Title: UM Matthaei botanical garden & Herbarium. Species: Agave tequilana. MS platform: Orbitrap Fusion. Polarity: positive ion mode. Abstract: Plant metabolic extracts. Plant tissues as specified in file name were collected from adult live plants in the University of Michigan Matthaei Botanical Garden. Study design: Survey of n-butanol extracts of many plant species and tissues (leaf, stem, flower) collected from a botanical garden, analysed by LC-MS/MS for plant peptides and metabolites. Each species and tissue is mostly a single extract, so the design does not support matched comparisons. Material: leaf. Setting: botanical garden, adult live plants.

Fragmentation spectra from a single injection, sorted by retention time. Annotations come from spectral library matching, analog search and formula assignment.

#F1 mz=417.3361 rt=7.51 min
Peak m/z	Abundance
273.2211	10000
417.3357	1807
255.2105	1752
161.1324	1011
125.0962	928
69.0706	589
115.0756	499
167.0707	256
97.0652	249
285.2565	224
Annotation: Level 2: Tigogenin | C27H44O3 | [M+H]+ | CC1CCC2(OC1)OC1CC3C4CCC5CC(O)CCC5(C)C4CCC3(C)C1C2C. Class: Lipids and lipid-like molecules / Prenol lipids.
Annotated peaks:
- 69.0706 = C5H9+
- 97.0652 = C6H9O+
- 115.0756 = C6H11O2+
- 125.0962 = C8H13O+
- 161.1324 = C12H17+
- 255.2105 = C19H27+
- 273.2211 = C19H29O+
- 417.3357 = C27H45O3+ precursor

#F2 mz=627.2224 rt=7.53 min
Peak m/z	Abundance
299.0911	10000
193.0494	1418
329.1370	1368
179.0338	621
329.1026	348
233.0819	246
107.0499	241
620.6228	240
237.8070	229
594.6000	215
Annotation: Unknown.

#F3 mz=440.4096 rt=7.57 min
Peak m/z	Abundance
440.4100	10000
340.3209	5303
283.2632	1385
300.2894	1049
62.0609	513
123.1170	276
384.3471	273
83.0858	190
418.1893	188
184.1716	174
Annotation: Ion C27H54NO3+, likely [M+H]+ of C27H53NO3; structure open. Confidence 0.95.
Annotated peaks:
- 62.0609 = C2H8NO+
- 123.1170 = C9H15+
- 283.2632 = C18H35O2+
- 300.2894 = C18H38NO2+
- 340.3209 = C21H42NO2+
- 384.3471 = C23H46NO3+
- 440.4100 = C27H54NO3+ precursor
Structure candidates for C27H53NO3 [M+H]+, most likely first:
- CCCCCCCCCCCCCCCC(=O)OCCN1C(C)(C)CC(O)CC1(C)C (in silico) 20%
- none of these 80%

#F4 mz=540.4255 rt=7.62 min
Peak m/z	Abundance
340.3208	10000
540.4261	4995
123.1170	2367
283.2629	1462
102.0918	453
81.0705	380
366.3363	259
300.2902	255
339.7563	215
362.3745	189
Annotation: Ion C31H58NO6+, likely [M+H]+ of C31H57NO6; structure open. Likely class: Fatty Acyls. Confidence 0.92.
Annotated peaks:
- 102.0918 = C5H12NO+
- 123.1170 = C9H15+
- 283.2629 = C18H35O2+
- 340.3208 = C21H42NO2+
- 540.4261 = C31H58NO6+ precursor
Structure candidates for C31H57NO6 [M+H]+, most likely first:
- CCCCCCCCCCCCCCCC(=O)OCCN1C(C)(C)CC(OC(=O)CCC(=O)O)CC1(C)C (in silico) 22%
- none of these 78%

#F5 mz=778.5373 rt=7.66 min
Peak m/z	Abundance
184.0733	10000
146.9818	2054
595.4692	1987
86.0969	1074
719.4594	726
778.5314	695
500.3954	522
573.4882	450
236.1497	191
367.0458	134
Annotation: The ion is C42H78NNaO8P+. Likely class: Glycerophospholipids. Confidence 0.97.
Annotated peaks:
- 86.0969 = C5H12N+
- 146.9818 = C2H5NaO4P+
- 573.4882 = C37H65O4+
- 778.5314 = C42H78NNaO8P+ precursor

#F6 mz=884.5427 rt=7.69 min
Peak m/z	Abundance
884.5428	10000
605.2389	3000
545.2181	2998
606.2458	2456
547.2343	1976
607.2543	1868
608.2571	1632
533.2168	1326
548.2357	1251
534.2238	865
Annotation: No confident match or formula.

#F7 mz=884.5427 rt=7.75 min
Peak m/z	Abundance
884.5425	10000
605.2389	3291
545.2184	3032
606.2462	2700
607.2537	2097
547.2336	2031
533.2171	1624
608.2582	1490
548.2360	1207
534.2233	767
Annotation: Not annotated.

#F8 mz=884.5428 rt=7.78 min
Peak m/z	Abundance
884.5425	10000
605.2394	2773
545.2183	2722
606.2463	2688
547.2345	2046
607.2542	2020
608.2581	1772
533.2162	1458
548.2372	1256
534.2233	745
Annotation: No confident match or formula.

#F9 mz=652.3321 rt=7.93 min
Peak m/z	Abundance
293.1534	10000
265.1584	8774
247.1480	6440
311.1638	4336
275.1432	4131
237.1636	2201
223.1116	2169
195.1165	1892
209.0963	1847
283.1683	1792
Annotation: No annotation.

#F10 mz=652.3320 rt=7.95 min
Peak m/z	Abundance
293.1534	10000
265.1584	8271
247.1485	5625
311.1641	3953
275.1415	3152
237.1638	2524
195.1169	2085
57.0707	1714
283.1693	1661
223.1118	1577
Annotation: No annotation.

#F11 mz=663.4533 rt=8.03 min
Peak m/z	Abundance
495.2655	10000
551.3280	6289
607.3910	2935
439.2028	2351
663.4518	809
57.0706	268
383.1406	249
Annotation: C42H63O4P, seen as [M+H]+. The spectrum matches Tris(2,4-di-tert-butylphenyl)phosphate, CC(C)(C)c1ccc(OP(=O)(Oc2ccc(C(C)(C)C)cc2C(C)(C)C)Oc2ccc(C(C)(C)C)cc2C(C)(C)C)c(C(C)(C)C)c1 (MSI level 2).
Annotated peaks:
- 383.1406 = C22H24O4P+
- 439.2028 = C26H32O4P+
- 495.2655 = C30H40O4P+
- 551.3280 = C34H48O4P+
- 607.3910 = C38H56O4P+
- 663.4518 = C42H64O4P+ precursor

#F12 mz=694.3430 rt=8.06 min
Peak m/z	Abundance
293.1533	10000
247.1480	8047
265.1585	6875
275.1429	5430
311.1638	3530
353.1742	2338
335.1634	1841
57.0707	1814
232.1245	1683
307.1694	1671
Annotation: Unassigned.

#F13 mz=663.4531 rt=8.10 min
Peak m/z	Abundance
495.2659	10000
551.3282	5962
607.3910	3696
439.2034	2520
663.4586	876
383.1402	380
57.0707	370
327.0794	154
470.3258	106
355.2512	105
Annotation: Putatively Tris(2,4-di-tert-butylphenyl)phosphate (C42H63O4P, [M+H]+): CC(C)(C)c1ccc(OP(=O)(Oc2ccc(C(C)(C)C)cc2C(C)(C)C)Oc2ccc(C(C)(C)C)cc2C(C)(C)C)c(C(C)(C)C)c1.
Annotated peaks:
- 383.1402 = C22H24O4P+
- 439.2034 = C26H32O4P+
- 495.2659 = C30H40O4P+
- 551.3282 = C34H48O4P+
- 607.3910 = C38H56O4P+
- 663.4586 = C42H64O4P+ precursor

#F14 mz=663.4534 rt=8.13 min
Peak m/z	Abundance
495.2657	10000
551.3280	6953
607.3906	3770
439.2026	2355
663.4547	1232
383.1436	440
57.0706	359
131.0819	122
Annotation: [M+H]+, C42H63O4P, CC(C)(C)c1ccc(OP(=O)(Oc2ccc(C(C)(C)C)cc2C(C)(C)C)Oc2ccc(C(C)(C)C)cc2C(C)(C)C)c(C(C)(C)C)c1, Tris(2,4-di-tert-butylphenyl)phosphate [level 2]. Class: Organic phosphoric acids and derivatives.
Annotated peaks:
- 439.2026 = C26H32O4P+
- 495.2657 = C30H40O4P+
- 551.3280 = C34H48O4P+
- 607.3906 = C38H56O4P+
- 663.4547 = C42H64O4P+ precursor

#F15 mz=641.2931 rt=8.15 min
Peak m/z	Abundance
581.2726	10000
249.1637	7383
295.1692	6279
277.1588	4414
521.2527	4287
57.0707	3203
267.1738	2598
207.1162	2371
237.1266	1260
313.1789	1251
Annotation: Not annotated.

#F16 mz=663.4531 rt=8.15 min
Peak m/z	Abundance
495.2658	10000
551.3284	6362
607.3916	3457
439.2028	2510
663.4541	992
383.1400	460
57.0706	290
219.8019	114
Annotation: Neutral formula C42H63O4P ([M+H]+); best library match Tris(2,4-di-tert-butylphenyl)phosphate, SMILES CC(C)(C)c1cc(C(C)(C)C)ccc1OP(=O)(Oc1ccc(C(C)(C)C)cc1C(C)(C)C)Oc1ccc(C(C)(C)C)cc1C(C)(C)C.
Annotated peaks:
- 383.1400 = C22H24O4P+
- 439.2028 = C26H32O4P+
- 495.2658 = C30H40O4P+
- 551.3284 = C34H48O4P+
- 607.3916 = C38H56O4P+
- 663.4541 = C42H64O4P+ precursor

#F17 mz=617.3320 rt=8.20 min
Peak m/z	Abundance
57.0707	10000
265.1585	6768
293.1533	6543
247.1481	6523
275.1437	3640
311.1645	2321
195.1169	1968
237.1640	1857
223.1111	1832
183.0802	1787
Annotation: Unassigned.

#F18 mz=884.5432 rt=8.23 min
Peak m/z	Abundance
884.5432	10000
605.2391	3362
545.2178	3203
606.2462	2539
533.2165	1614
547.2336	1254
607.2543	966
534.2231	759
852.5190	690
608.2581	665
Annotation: No confident match or formula.

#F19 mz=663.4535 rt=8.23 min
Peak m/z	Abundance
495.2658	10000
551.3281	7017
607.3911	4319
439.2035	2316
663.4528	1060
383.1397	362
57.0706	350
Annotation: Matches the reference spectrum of Tris(2,4-di-tert-butylphenyl)phosphate. Formula C42H63O4P, ion [M+H]+, structure CC(C)(C)c1cc(C(C)(C)C)ccc1OP(=O)(Oc1ccc(C(C)(C)C)cc1C(C)(C)C)Oc1ccc(C(C)(C)C)cc1C(C)(C)C.
Annotated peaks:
- 383.1397 = C22H24O4P+
- 439.2035 = C26H32O4P+
- 495.2658 = C30H40O4P+
- 551.3281 = C34H48O4P+
- 607.3911 = C38H56O4P+
- 663.4528 = C42H64O4P+ precursor

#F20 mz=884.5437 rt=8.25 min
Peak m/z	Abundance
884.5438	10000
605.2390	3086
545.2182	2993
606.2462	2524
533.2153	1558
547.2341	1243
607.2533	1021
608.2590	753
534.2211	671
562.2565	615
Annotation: No confident match or formula.

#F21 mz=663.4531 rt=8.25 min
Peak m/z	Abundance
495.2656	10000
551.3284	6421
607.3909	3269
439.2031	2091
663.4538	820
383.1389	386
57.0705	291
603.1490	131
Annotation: Tris(2,4-di-tert-butylphenyl)phosphate, C42H63O4P, [M+H]+, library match (level 2). SMILES CC(C)(C)c1ccc(OP(=O)(Oc2ccc(C(C)(C)C)cc2C(C)(C)C)Oc2ccc(C(C)(C)C)cc2C(C)(C)C)c(C(C)(C)C)c1. Class: Organic acids and derivatives > Organic phosphoric acids and derivatives.
Annotated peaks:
- 439.2031 = C26H32O4P+
- 495.2656 = C30H40O4P+
- 551.3284 = C34H48O4P+
- 607.3909 = C38H56O4P+
- 663.4538 = C42H64O4P+ precursor

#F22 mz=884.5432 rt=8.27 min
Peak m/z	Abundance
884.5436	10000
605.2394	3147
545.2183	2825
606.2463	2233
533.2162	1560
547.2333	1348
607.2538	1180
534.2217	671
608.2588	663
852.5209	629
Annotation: Not annotated.

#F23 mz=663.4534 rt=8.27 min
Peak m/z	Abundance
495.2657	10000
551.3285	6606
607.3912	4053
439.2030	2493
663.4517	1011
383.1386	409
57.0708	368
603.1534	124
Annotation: Level 2: Tris(2,4-di-tert-butylphenyl)phosphate | C42H63O4P | [M+H]+ | CC(C)(C)c1ccc(OP(=O)(Oc2ccc(C(C)(C)C)cc2C(C)(C)C)Oc2ccc(C(C)(C)C)cc2C(C)(C)C)c(C(C)(C)C)c1.
Annotated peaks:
- 439.2030 = C26H32O4P+
- 495.2657 = C30H40O4P+
- 551.3285 = C34H48O4P+
- 607.3912 = C38H56O4P+
- 663.4517 = C42H64O4P+ precursor

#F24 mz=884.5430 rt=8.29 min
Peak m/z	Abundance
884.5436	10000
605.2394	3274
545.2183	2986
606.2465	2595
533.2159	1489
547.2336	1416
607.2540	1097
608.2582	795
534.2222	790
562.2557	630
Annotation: Unknown.

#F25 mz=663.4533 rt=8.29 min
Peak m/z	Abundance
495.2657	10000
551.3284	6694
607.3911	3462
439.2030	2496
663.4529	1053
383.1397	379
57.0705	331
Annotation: [M+H]+, C42H63O4P, CC(C)(C)c1ccc(OP(=O)(Oc2ccc(C(C)(C)C)cc2C(C)(C)C)Oc2ccc(C(C)(C)C)cc2C(C)(C)C)c(C(C)(C)C)c1, Tris(2,4-di-tert-butylphenyl)phosphate [level 2]. Belongs to Organic acids and derivatives > Organic phosphoric acids and derivatives.
Annotated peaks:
- 383.1397 = C22H24O4P+
- 439.2030 = C26H32O4P+
- 495.2657 = C30H40O4P+
- 551.3284 = C34H48O4P+
- 607.3911 = C38H56O4P+
- 663.4529 = C42H64O4P+ precursor

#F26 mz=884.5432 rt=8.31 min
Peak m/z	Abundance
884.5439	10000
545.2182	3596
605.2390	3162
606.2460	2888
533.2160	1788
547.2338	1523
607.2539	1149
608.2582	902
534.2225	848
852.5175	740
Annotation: Unknown.

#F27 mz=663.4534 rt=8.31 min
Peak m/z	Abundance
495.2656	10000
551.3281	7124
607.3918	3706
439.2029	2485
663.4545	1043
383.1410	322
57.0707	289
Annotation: [M+H]+ of Tris(2,4-di-tert-butylphenyl)phosphate (C42H63O4P); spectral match. CC(C)(C)c1ccc(OP(=O)(Oc2ccc(C(C)(C)C)cc2C(C)(C)C)Oc2ccc(C(C)(C)C)cc2C(C)(C)C)c(C(C)(C)C)c1.
Annotated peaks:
- 383.1410 = C22H24O4P+
- 439.2029 = C26H32O4P+
- 495.2656 = C30H40O4P+
- 551.3281 = C34H48O4P+
- 607.3918 = C38H56O4P+
- 663.4545 = C42H64O4P+ precursor

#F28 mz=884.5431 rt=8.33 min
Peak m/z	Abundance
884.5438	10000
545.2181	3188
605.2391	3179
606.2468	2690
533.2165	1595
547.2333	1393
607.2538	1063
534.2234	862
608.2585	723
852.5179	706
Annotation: Not annotated.

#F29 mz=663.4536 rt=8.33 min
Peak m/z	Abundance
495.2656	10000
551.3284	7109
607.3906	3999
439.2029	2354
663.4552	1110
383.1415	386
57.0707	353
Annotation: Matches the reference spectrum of Tris(2,4-di-tert-butylphenyl)phosphate. Formula C42H63O4P, ion [M+H]+, structure CC(C)(C)c1ccc(OP(=O)(Oc2ccc(C(C)(C)C)cc2C(C)(C)C)Oc2ccc(C(C)(C)C)cc2C(C)(C)C)c(C(C)(C)C)c1. (Organic acids and derivatives > Organic phosphoric acids and derivatives).
Annotated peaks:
- 383.1415 = C22H24O4P+
- 439.2029 = C26H32O4P+
- 495.2656 = C30H40O4P+
- 551.3284 = C34H48O4P+
- 607.3906 = C38H56O4P+
- 663.4552 = C42H64O4P+ precursor

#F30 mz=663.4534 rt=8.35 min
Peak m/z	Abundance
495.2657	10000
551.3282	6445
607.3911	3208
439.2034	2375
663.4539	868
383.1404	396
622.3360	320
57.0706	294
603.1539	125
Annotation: Putatively Tris(2,4-di-tert-butylphenyl)phosphate (C42H63O4P, [M+H]+): c1cc(OP(=O)(Oc2ccc(C(C)(C)C)cc2C(C)(C)C)Oc2ccc(C(C)(C)C)cc2C(C)(C)C)c(C(C)(C)C)cc1C(C)(C)C. Compound class: Organic phosphoric acids and derivatives.
Annotated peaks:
- 383.1404 = C22H24O4P+
- 439.2034 = C26H32O4P+
- 495.2657 = C30H40O4P+
- 551.3282 = C34H48O4P+
- 607.3911 = C38H56O4P+
- 663.4539 = C42H64O4P+ precursor

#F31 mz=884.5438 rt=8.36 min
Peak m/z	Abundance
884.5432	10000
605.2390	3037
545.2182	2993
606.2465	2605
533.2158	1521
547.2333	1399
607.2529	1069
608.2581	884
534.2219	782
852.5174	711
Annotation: No confident match or formula.

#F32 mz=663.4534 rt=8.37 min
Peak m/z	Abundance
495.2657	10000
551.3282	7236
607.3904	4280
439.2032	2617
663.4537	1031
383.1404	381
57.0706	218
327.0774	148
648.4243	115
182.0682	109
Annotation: C42H63O4P, seen as [M+H]+. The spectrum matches Tris(2,4-di-tert-butylphenyl)phosphate, CC(C)(C)c1ccc(OP(=O)(Oc2ccc(C(C)(C)C)cc2C(C)(C)C)Oc2ccc(C(C)(C)C)cc2C(C)(C)C)c(C(C)(C)C)c1 (MSI level 2).
Annotated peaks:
- 383.1404 = C22H24O4P+
- 439.2032 = C26H32O4P+
- 495.2657 = C30H40O4P+
- 551.3282 = C34H48O4P+
- 607.3904 = C38H56O4P+
- 663.4537 = C42H64O4P+ precursor

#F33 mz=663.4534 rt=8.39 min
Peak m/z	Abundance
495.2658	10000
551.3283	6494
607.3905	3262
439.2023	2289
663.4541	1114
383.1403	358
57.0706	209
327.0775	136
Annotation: [M+H]+ of Tris(2,4-di-tert-butylphenyl)phosphate (C42H63O4P); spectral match. c1(OP(=O)(Oc2ccc(C(C)(C)C)cc2C(C)(C)C)Oc2ccc(C(C)(C)C)cc2C(C)(C)C)ccc(C(C)(C)C)cc1C(C)(C)C. Belongs to Organic phosphoric acids and derivatives.
Annotated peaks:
- 383.1403 = C22H24O4P+
- 439.2023 = C26H32O4P+
- 495.2658 = C30H40O4P+
- 551.3283 = C34H48O4P+
- 607.3905 = C38H56O4P+
- 663.4541 = C42H64O4P+ precursor

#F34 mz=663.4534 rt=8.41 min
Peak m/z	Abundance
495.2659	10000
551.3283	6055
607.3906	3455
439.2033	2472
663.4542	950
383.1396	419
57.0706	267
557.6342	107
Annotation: Putatively Tris(2,4-di-tert-butylphenyl)phosphate (C42H63O4P, [M+H]+): P(=O)(Oc1ccc(C(C)(C)C)cc1C(C)(C)C)(Oc1ccc(C(C)(C)C)cc1C(C)(C)C)Oc1ccc(C(C)(C)C)cc1C(C)(C)C. (Organic phosphoric acids and derivatives).
Annotated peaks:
- 383.1396 = C22H24O4P+
- 439.2033 = C26H32O4P+
- 495.2659 = C30H40O4P+
- 551.3283 = C34H48O4P+
- 607.3906 = C38H56O4P+
- 663.4542 = C42H64O4P+ precursor

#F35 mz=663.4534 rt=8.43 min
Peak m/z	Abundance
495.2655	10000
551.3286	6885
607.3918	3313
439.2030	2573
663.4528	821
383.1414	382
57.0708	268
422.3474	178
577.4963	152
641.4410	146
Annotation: Neutral formula C42H63O4P ([M+H]+); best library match Tris(2,4-di-tert-butylphenyl)phosphate, SMILES CC(C)(C)c1ccc(OP(=O)(Oc2ccc(C(C)(C)C)cc2C(C)(C)C)Oc2ccc(C(C)(C)C)cc2C(C)(C)C)c(C(C)(C)C)c1. Class: Organic phosphoric acids and derivatives.
Annotated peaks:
- 383.1414 = C22H24O4P+
- 439.2030 = C26H32O4P+
- 495.2655 = C30H40O4P+
- 551.3286 = C34H48O4P+
- 607.3918 = C38H56O4P+
- 663.4528 = C42H64O4P+ precursor
